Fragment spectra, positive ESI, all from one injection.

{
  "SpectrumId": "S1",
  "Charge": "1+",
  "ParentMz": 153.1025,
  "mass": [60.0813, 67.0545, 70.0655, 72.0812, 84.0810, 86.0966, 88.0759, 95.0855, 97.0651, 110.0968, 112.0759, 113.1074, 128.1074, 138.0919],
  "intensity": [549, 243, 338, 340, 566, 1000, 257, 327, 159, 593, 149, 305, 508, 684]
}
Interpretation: The ion is C8H13N2O+. (p = 0.98). Eluted at 90 s.
Assigned peaks: 60.0813 = C3H10N+ (loss of C5H3NO) | 67.0545 = C5H7+ (loss of C3H6N2O) | 70.0655 = C4H8N+ (loss of C4H5NO) | 72.0812 = C4H10N+ (loss of C4H3NO) | 84.0810 = C5H10N+ (loss of C3H3NO) | 86.0966 = C5H12N+ (loss of C3HNO) | 88.0759 = C4H10NO+ (loss of C4H3N) | 95.0855 = C7H11+ (loss of CH2N2O) | 97.0651 = C6H9O+ (loss of C2H4N2) | 110.0968 = C7H12N+ (loss of HNCO) | 112.0759 = C6H10NO+ (loss of C2H3N)

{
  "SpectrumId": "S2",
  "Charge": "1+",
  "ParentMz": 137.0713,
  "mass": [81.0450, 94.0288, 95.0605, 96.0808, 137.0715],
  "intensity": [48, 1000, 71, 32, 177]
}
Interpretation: The ion is C7H9N2O+. (p = 0.98). Eluted at 90 s.
Assigned peaks: 81.0450 = C4H5N2+ (loss of C3H4O) | 94.0288 = C5H4NO+ (loss of C2H5N) | 95.0605 = C5H7N2+ (loss of C2H2O) | 137.0715 = precursor

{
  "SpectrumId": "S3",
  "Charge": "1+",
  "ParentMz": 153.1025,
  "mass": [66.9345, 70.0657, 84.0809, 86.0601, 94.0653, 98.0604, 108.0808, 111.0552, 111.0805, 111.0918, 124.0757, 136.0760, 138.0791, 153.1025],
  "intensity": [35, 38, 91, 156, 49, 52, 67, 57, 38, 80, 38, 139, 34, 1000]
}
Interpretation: The ion is C8H13N2O+. (p = 0.99). Eluted at 91 s.
Assigned peaks: 70.0657 = C4H8N+ (loss of C4H5NO) | 84.0809 = C5H10N+ (loss of C3H3NO) | 86.0601 = C4H8NO+ (loss of C4H5N) | 94.0653 = C6H8N+ (loss of C2H5NO) | 98.0604 = C5H8NO+ (loss of C3H5N) | 108.0808 = C7H10N+ (loss of CH3NO) | 111.0552 = C5H7N2O+ (loss of C3H6) | 111.0805 = C7H11O+ (loss of CH2N2) | 111.0918 = C6H11N2+ (loss of C2H2O) | 124.0757 = C7H10NO+ (loss of CH3N) | 136.0760 = C8H10NO+ (loss of NH3) | 153.1025 = precursor

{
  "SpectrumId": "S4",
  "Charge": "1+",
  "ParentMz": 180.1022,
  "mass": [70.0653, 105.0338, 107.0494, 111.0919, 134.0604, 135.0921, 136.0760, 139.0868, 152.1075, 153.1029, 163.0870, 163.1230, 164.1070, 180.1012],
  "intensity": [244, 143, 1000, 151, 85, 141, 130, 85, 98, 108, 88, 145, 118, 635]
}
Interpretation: The ion is C10H14NO2+. (p = 1.00). Eluted at 91 s.
Assigned peaks: 70.0653 = C4H8N+ | 105.0338 = C7H5O+ (loss of C3H9NO) | 107.0494 = C7H7O+ (loss of C3H7NO) | 134.0604 = C8H8NO+ (loss of C2H6O) | 136.0760 = C8H10NO+ (loss of C2H4O) | 152.1075 = C9H14NO+ (loss of CO) | 180.1012 = precursor

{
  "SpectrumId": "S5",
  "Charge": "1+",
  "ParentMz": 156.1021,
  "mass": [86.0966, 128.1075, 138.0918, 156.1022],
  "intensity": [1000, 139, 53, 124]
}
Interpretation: The ion is C8H14NO2+. (p = 1.00). Eluted at 92 s.
Assigned peaks: 86.0966 = C5H12N+ (loss of C3H2O2) | 128.1075 = C7H14NO+ (loss of CO) | 138.0918 = C8H12NO+ (loss of H2O) | 156.1022 = precursor

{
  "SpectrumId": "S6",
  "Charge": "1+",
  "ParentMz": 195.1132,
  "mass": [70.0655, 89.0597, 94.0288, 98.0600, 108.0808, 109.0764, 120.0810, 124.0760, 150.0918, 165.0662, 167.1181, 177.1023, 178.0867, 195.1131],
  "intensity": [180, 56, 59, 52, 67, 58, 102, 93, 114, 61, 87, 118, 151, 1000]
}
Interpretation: The ion is C10H15N2O2+. (p = 1.00). Eluted at 92 s.
Assigned peaks: 70.0655 = C4H8N+ | 94.0288 = C5H4NO+ | 98.0600 = C5H8NO+ (loss of C5H7NO) | 108.0808 = C7H10N+ (loss of C3H5NO2) | 109.0764 = C6H9N2+ (loss of C4H6O2) | 120.0810 = C8H10N+ (loss of C2H5NO2) | 124.0760 = C7H10NO+ (loss of C3H5NO) | 150.0918 = C9H12NO+ (loss of CH3NO) | 165.0662 = C8H9N2O2+ (loss of C2H6) | 167.1181 = C9H15N2O+ (loss of CO) | 177.1023 = C10H13N2O+ (loss of H2O) | 178.0867 = C10H12NO2+ (loss of NH3) | 195.1131 = precursor

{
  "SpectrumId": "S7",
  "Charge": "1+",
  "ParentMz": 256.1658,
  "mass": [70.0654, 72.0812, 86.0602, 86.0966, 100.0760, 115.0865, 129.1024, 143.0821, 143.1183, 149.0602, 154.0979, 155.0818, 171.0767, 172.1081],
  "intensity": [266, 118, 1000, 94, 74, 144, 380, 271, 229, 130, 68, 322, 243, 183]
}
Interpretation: C12H22N3O3+; most likely C12H21N3O3 as [M+H]+. No structure assigned. (p = 0.70). Eluted at 92 s.
Assigned peaks: 70.0654 = C4H8N+ | 72.0812 = C4H10N+ | 86.0602 = C4H8NO+ | 86.0966 = C5H12N+ | 100.0760 = C5H10NO+ | 115.0865 = C5H11N2O+ | 129.1024 = C6H13N2O+ | 143.0821 = C6H11N2O2+ | 143.1183 = C7H15N2O+ | 149.0602 = C9H9O2+ | 154.0979 = C7H12N3O+ | 155.0818 = C7H11N2O2+ | 171.0767 = C7H11N2O3+ (loss of C5H11N) | 172.1081 = C7H14N3O2+ (loss of C5H8O)

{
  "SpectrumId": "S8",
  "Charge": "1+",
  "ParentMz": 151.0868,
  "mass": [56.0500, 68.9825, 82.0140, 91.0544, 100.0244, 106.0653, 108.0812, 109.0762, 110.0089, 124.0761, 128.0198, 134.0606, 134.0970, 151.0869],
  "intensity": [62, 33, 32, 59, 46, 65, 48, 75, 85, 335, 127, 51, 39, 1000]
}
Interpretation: The ion is C8H11N2O+. (p = 0.96). Eluted at 93 s.
Assigned peaks: 56.0500 = C3H6N+ (loss of C5H5NO) | 91.0544 = C7H7+ (loss of CH4N2O) | 106.0653 = C7H8N+ (loss of CH3NO) | 108.0812 = C7H10N+ (loss of HNCO) | 109.0762 = C6H9N2+ (loss of C2H2O) | 124.0761 = C7H10NO+ (loss of HCN) | 134.0606 = C8H8NO+ (loss of NH3) | 151.0869 = precursor

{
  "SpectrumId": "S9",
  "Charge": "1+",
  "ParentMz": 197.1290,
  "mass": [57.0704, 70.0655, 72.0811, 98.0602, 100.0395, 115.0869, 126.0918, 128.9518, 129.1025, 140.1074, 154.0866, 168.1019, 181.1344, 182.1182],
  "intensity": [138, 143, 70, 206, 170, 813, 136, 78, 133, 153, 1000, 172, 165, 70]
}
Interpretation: Best ion formula, uncertain: C10H17N2O2+. (p = 0.52). Eluted at 93 s.
Assigned peaks: 57.0704 = C4H9+ | 70.0655 = C4H8N+ | 72.0811 = C4H10N+ | 98.0602 = C5H8NO+ (loss of C5H9NO) | 100.0395 = C4H6NO2+ (loss of C6H11N) | 115.0869 = C5H11N2O+ (loss of C5H6O) | 126.0918 = C7H12NO+ (loss of C3H5NO) | 129.1025 = C6H13N2O+ (loss of C4H4O) | 140.1074 = C8H14NO+ (loss of C2H3NO) | 154.0866 = C8H12NO2+ (loss of C2H5N) | 168.1019 = C9H14NO2+ (loss of CH3N)

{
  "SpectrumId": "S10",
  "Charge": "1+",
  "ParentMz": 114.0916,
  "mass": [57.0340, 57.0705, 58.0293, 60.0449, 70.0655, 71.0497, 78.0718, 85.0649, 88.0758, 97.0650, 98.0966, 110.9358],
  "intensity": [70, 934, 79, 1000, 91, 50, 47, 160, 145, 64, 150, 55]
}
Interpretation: The ion is C6H12NO+. (p = 1.00). Eluted at 93 s.
Assigned peaks: 57.0340 = C3H5O+ (loss of C3H7N) | 57.0705 = C4H9+ (loss of C2H3NO) | 58.0293 = C2H4NO+ (loss of C4H8) | 60.0449 = C2H6NO+ (loss of C4H6) | 70.0655 = C4H8N+ (loss of C2H4O) | 71.0497 = C4H7O+ (loss of C2H5N) | 85.0649 = C5H9O+ (loss of CH3N) | 88.0758 = C4H10NO+ (loss of C2H2) | 97.0650 = C6H9O+ (loss of NH3)

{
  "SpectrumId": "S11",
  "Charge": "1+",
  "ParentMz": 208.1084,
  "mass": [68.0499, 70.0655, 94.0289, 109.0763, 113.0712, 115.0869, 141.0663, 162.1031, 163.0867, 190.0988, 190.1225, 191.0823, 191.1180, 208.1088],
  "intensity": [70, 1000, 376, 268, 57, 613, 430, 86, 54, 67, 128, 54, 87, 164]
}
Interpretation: C10H14N3O2+; most likely C10H13N3O2 as [M+H]+. No structure assigned. (p = 0.88). Eluted at 93 s.
Ranked candidates for C10H13N3O2 [M+H]+: N-(2-oxopiperidin-3-yl)-1H-pyrrole-2-carboxamide, O=C(NC1CCCNC1=O)c1ccc[nH]1 (0.35) | 1-(1H-pyrrole-2-carbonyl)pyrrolidine-2-carboxamide, NC(=O)C1CCCN1C(=O)c1ccc[nH]1 (0.07) | something else (0.58)
Assigned peaks: 68.0499 = C4H6N+ | 70.0655 = C4H8N+ | 94.0289 = C5H4NO+ | 109.0763 = C6H9N2+ (loss of C4H5NO2) | 113.0712 = C5H9N2O+ (loss of C5H5NO) | 115.0869 = C5H11N2O+ (loss of C5H3NO) | 141.0663 = C6H9N2O2+ (loss of C4H5N) | 162.1031 = C9H12N3+ (loss of CH2O2) | 163.0867 = C9H11N2O+ (loss of CH3NO) | 190.0988 = C10H12N3O+ (loss of H2O) | 191.0823 = C10H11N2O2+ (loss of NH3) | 208.1088 = precursor

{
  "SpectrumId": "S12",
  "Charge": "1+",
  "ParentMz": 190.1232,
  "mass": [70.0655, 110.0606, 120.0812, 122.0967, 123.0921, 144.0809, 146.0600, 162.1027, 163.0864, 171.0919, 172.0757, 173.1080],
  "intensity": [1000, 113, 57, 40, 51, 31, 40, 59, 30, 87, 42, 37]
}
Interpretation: The ion is C12H16NO+. (p = 0.92). Eluted at 94 s.
Assigned peaks: 70.0655 = C4H8N+ | 110.0606 = C6H8NO+ (loss of C6H8) | 120.0812 = C8H10N+ (loss of C4H6O)

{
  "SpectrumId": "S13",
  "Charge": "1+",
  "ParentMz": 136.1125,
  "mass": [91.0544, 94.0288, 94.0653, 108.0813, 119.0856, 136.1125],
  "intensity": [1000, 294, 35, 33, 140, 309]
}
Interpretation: The ion is C9H14N+. (p = 1.00). Eluted at 95 s.
Assigned peaks: 91.0544 = C7H7+ (loss of C2H7N) | 119.0856 = C9H11+ (loss of NH3) | 136.1125 = precursor

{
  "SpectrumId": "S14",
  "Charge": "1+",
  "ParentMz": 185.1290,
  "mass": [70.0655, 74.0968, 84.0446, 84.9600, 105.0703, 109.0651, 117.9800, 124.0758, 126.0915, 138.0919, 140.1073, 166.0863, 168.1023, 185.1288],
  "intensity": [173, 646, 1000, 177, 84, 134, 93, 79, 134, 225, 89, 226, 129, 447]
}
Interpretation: The ion is C9H17N2O2+. Likely class: Carboxylic acids and derivatives. (p = 0.98). Eluted at 95 s.
Assigned peaks: 70.0655 = C4H8N+ | 74.0968 = C4H12N+ | 84.0446 = C4H6NO+ | 105.0703 = C8H9+ (loss of CH8N2O2) | 109.0651 = C7H9O+ (loss of C2H8N2O) | 124.0758 = C7H10NO+ (loss of C2H7NO) | 126.0915 = C7H12NO+ (loss of C2H5NO) | 138.0919 = C8H12NO+ (loss of CH5NO) | 140.1073 = C8H14NO+ (loss of CH3NO) | 168.1023 = C9H14NO2+ (loss of NH3) | 185.1288 = precursor

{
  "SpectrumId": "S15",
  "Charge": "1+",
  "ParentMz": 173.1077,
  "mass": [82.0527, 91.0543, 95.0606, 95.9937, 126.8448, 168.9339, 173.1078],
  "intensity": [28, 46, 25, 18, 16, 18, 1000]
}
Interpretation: The ion is C11H13N2+. (p = 0.95). Eluted at 97 s.
Assigned peaks: 91.0543 = C7H7+ (loss of C4H6N2) | 95.0606 = C5H7N2+ (loss of C6H6) | 173.1078 = precursor

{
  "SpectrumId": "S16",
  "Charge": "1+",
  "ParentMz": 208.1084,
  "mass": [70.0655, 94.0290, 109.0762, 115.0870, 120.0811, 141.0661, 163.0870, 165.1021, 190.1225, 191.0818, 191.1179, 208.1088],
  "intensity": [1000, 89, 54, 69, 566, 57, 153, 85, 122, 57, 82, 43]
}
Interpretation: The ion is C10H14N3O2+. (p = 0.99). Eluted at 99 s.
Assigned peaks: 70.0655 = C4H8N+ | 94.0290 = C5H4NO+ | 109.0762 = C6H9N2+ (loss of C4H5NO2) | 115.0870 = C5H11N2O+ (loss of C5H3NO) | 120.0811 = C8H10N+ (loss of C2H4N2O2) | 141.0661 = C6H9N2O2+ (loss of C4H5N) | 163.0870 = C9H11N2O+ (loss of CH3NO) | 165.1021 = C9H13N2O+ (loss of HNCO) | 191.0818 = C10H11N2O2+ (loss of NH3) | 208.1088 = precursor

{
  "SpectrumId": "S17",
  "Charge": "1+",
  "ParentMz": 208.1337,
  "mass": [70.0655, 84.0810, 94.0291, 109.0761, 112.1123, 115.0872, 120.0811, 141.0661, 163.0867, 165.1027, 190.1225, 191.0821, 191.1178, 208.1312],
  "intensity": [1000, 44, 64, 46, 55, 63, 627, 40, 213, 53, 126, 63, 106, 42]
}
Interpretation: The ion is C12H18NO2+. (p = 0.99). Eluted at 99 s.
Assigned peaks: 70.0655 = C4H8N+ | 84.0810 = C5H10N+ | 94.0291 = C5H4NO+ | 112.1123 = C7H14N+ (loss of C5H4O2) | 120.0811 = C8H10N+ (loss of C4H8O2) | 190.1225 = C12H16NO+ (loss of H2O) | 208.1312 = precursor

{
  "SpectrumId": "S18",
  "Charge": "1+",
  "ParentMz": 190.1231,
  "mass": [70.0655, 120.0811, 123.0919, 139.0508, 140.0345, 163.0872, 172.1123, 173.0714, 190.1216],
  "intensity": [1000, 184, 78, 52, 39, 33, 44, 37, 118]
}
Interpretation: The ion is C12H16NO+. (p = 0.92). Eluted at 100 s.
Assigned peaks: 70.0655 = C4H8N+ | 120.0811 = C8H10N+ (loss of C4H6O) | 172.1123 = C12H14N+ (loss of H2O) | 190.1216 = precursor

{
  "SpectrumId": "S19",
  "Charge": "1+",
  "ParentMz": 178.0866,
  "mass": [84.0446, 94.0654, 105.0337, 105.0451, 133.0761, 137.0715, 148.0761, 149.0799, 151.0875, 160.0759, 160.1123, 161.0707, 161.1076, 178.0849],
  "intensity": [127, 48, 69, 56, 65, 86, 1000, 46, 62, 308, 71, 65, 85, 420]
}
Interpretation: The ion is C10H12NO2+. (p = 1.00). Eluted at 100 s.
Assigned peaks: 84.0446 = C4H6NO+ (loss of C6H6O) | 94.0654 = C6H8N+ (loss of C4H4O2) | 105.0337 = C7H5O+ (loss of C3H7NO) | 148.0761 = C9H10NO+ (loss of CH2O) | 160.0759 = C10H10NO+ (loss of H2O) | 178.0849 = precursor

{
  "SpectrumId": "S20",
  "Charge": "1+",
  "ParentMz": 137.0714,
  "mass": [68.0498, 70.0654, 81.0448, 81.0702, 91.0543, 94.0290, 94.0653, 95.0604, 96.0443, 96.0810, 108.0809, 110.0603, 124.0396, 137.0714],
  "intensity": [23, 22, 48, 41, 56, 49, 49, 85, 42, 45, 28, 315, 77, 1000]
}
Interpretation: The ion is C7H9N2O+. (p = 0.98). Eluted at 100 s.
Assigned peaks: 68.0498 = C4H6N+ (loss of C3H3NO) | 70.0654 = C4H8N+ (loss of C3HNO) | 81.0448 = C4H5N2+ (loss of C3H4O) | 81.0702 = C6H9+ (loss of CN2O) | 94.0290 = C5H4NO+ (loss of C2H5N) | 94.0653 = C6H8N+ (loss of HNCO) | 95.0604 = C5H7N2+ (loss of C2H2O) | 96.0443 = C5H6NO+ (loss of C2H3N) | 110.0603 = C6H8NO+ (loss of HCN) | 137.0714 = precursor

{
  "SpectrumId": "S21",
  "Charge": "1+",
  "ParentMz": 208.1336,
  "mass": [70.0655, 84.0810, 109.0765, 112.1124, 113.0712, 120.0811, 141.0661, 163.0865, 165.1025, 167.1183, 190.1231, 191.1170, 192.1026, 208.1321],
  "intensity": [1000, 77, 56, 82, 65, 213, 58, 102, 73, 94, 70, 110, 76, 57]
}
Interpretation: The ion is C12H18NO2+. (p = 0.99). Eluted at 100 s.
Assigned peaks: 70.0655 = C4H8N+ | 84.0810 = C5H10N+ | 112.1124 = C7H14N+ (loss of C5H4O2) | 120.0811 = C8H10N+ (loss of C4H8O2) | 190.1231 = C12H16NO+ (loss of H2O) | 192.1026 = C11H14NO2+ (loss of CH4) | 208.1321 = precursor

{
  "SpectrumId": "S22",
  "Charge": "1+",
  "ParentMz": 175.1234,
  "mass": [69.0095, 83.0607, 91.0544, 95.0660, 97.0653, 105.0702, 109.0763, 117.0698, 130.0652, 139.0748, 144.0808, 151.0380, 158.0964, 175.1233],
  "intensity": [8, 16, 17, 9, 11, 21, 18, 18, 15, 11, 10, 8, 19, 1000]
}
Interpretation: The ion is C11H15N2+. (p = 0.98). Eluted at 101 s.
Assigned peaks: 83.0607 = C4H7N2+ (loss of C7H8) | 91.0544 = C7H7+ (loss of C4H8N2) | 105.0702 = C8H9+ (loss of C3H6N2) | 109.0763 = C6H9N2+ (loss of C5H6) | 117.0698 = C9H9+ (loss of C2H6N2) | 130.0652 = C9H8N+ (loss of C2H7N) | 144.0808 = C10H10N+ (loss of CH5N) | 158.0964 = C11H12N+ (loss of NH3) | 175.1233 = precursor

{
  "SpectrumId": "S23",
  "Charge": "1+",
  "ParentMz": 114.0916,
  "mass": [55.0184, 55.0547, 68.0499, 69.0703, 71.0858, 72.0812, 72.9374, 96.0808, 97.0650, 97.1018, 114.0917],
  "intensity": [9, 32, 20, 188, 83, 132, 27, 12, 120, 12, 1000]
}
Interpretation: The ion is C6H12NO+. (p = 1.00). Eluted at 102 s.
Assigned peaks: 55.0184 = C3H3O+ (loss of C3H9N) | 55.0547 = C4H7+ (loss of C2H5NO) | 68.0499 = C4H6N+ (loss of C2H6O) | 69.0703 = C5H9+ (loss of CH3NO) | 71.0858 = C5H11+ (loss of HNCO) | 72.0812 = C4H10N+ (loss of C2H2O) | 96.0808 = C6H10N+ (loss of H2O) | 97.0650 = C6H9O+ (loss of NH3) | 114.0917 = precursor

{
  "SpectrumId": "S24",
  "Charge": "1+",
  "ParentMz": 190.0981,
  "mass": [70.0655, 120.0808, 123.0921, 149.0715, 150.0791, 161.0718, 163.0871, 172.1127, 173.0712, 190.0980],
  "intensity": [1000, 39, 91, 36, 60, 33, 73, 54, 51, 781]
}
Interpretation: Best ion formula, uncertain: C10H12N3O+. (p = 0.55). Eluted at 104 s.
Assigned peaks: 70.0655 = C4H8N+ | 123.0921 = C7H11N2+ (loss of C3HNO) | 163.0871 = C9H11N2O+ (loss of HCN) | 173.0712 = C10H9N2O+ (loss of NH3) | 190.0980 = precursor

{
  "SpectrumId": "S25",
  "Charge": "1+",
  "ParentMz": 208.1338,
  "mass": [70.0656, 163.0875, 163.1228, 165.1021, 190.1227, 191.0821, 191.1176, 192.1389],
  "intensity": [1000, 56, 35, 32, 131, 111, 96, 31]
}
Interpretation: The ion is C12H18NO2+. (p = 0.99). Eluted at 104 s.
Assigned peaks: 70.0656 = C4H8N+ | 190.1227 = C12H16NO+ (loss of H2O)

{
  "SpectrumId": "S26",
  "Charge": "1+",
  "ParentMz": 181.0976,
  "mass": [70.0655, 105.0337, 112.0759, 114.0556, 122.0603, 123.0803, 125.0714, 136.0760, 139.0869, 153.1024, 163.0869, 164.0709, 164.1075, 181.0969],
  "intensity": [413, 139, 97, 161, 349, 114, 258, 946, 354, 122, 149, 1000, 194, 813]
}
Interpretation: The ion is C9H13N2O2+. (p = 1.00). Eluted at 105 s.
Assigned peaks: 70.0655 = C4H8N+ | 105.0337 = C7H5O+ (loss of C2H8N2O) | 112.0759 = C6H10NO+ (loss of C3H3NO) | 114.0556 = C5H8NO2+ (loss of C4H5N) | 122.0603 = C7H8NO+ (loss of C2H5NO) | 123.0803 = C8H11O+ (loss of CH2N2O) | 125.0714 = C6H9N2O+ (loss of C3H4O) | 136.0760 = C8H10NO+ (loss of CH3NO) | 139.0869 = C7H11N2O+ (loss of C2H2O) | 153.1024 = C8H13N2O+ (loss of CO) | 163.0869 = C9H11N2O+ (loss of H2O) | 164.0709 = C9H10NO2+ (loss of NH3) | 181.0969 = precursor

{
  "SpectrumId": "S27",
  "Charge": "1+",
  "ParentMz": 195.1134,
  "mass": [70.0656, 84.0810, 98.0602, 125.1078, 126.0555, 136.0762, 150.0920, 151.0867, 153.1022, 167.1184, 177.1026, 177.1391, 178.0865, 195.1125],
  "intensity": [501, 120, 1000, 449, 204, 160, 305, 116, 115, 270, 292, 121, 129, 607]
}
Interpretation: The ion is C10H15N2O2+. (p = 0.97). Eluted at 105 s.
Assigned peaks: 70.0656 = C4H8N+ | 84.0810 = C5H10N+ | 98.0602 = C5H8NO+ (loss of C5H7NO) | 125.1078 = C7H13N2+ (loss of C3H2O2) | 126.0555 = C6H8NO2+ (loss of C4H7N) | 136.0762 = C8H10NO+ (loss of C2H5NO) | 150.0920 = C9H12NO+ (loss of CH3NO) | 151.0867 = C8H11N2O+ (loss of C2H4O) | 153.1022 = C8H13N2O+ (loss of C2H2O) | 167.1184 = C9H15N2O+ (loss of CO) | 177.1026 = C10H13N2O+ (loss of H2O) | 178.0865 = C10H12NO2+ (loss of NH3) | 195.1125 = precursor

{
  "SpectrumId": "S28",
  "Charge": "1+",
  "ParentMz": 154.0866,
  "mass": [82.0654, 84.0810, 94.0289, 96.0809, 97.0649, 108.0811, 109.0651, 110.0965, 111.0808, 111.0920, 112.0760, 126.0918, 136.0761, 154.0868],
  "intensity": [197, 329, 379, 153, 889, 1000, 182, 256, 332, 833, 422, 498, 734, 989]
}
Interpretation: The ion is C8H12NO2+. (p = 1.00). Eluted at 106 s.
Assigned peaks: 82.0654 = C5H8N+ (loss of C3H4O2) | 84.0810 = C5H10N+ (loss of C3H2O2) | 94.0289 = C5H4NO+ (loss of C3H8O) | 96.0809 = C6H10N+ (loss of C2H2O2) | 97.0649 = C6H9O+ (loss of C2H3NO) | 108.0811 = C7H10N+ (loss of CH2O2) | 109.0651 = C7H9O+ (loss of CH3NO) | 110.0965 = C7H12N+ (loss of CO2) | 111.0808 = C7H11O+ (loss of HNCO) | 112.0760 = C6H10NO+ (loss of C2H2O) | 126.0918 = C7H12NO+ (loss of CO) | 136.0761 = C8H10NO+ (loss of H2O) | 154.0868 = precursor

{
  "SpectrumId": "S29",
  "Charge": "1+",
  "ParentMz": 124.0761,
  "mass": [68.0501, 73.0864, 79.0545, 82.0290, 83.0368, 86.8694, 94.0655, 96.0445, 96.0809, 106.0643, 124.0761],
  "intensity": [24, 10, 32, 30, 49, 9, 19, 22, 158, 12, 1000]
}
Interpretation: The ion is C7H10NO+. (p = 1.00). Eluted at 106 s.
Assigned peaks: 68.0501 = C4H6N+ (loss of C3H4O) | 79.0545 = C6H7+ (loss of CH3NO) | 82.0290 = C4H4NO+ (loss of C3H6) | 94.0655 = C6H8N+ (loss of CH2O) | 96.0445 = C5H6NO+ (loss of C2H4) | 96.0809 = C6H10N+ (loss of CO) | 124.0761 = precursor

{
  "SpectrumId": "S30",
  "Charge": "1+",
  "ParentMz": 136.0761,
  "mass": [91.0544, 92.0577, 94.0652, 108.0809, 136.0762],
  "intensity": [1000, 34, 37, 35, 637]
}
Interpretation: The ion is C8H10NO+. (p = 1.00). Eluted at 107 s.
Assigned peaks: 91.0544 = C7H7+ (loss of CH3NO) | 136.0762 = precursor

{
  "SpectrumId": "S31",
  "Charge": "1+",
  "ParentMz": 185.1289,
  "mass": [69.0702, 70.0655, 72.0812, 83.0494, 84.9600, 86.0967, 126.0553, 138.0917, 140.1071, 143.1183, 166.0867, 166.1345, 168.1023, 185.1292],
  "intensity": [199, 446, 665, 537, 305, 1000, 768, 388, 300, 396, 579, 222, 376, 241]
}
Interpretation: The ion is C9H17N2O2+. (p = 0.98). Eluted at 107 s.
Assigned peaks: 69.0702 = C5H9+ | 70.0655 = C4H8N+ | 72.0812 = C4H10N+ | 83.0494 = C5H7O+ | 86.0967 = C5H12N+ (loss of C4H5NO2) | 126.0553 = C6H8NO2+ (loss of C3H9N) | 138.0917 = C8H12NO+ (loss of CH5NO) | 140.1071 = C8H14NO+ (loss of CH3NO) | 143.1183 = C7H15N2O+ (loss of C2H2O) | 168.1023 = C9H14NO2+ (loss of NH3) | 185.1292 = precursor

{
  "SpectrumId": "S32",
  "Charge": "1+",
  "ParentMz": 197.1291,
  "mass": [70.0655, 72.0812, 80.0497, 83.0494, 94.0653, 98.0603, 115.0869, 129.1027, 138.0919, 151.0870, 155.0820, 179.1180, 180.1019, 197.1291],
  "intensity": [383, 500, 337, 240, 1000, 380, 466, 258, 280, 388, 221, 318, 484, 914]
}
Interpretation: The ion is C10H17N2O2+. (p = 0.97). Eluted at 108 s.
Assigned peaks: 70.0655 = C4H8N+ | 72.0812 = C4H10N+ | 80.0497 = C5H6N+ | 83.0494 = C5H7O+ | 94.0653 = C6H8N+ | 98.0603 = C5H8NO+ (loss of C5H9NO) | 115.0869 = C5H11N2O+ (loss of C5H6O) | 129.1027 = C6H13N2O+ (loss of C4H4O) | 138.0919 = C8H12NO+ (loss of C2H5NO) | 151.0870 = C8H11N2O+ (loss of C2H6O) | 155.0820 = C7H11N2O2+ (loss of C3H6) | 179.1180 = C10H15N2O+ (loss of H2O) | 180.1019 = C10H14NO2+ (loss of NH3) | 197.1291 = precursor

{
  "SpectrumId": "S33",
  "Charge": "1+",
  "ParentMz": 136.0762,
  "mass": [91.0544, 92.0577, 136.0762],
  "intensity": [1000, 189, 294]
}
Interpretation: The ion is C8H10NO+. May be an in-source fragment. (p = 0.99). Eluted at 109 s.
Assigned peaks: 91.0544 = C7H7+ (loss of CH3NO) | 136.0762 = precursor

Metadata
Sample origin: Homo sapiens
Mass spectrometer: Q Exactive
Sample: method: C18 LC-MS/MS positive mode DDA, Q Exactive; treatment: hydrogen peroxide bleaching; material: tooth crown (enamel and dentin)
Data set: phase 3 300 human teeth samples
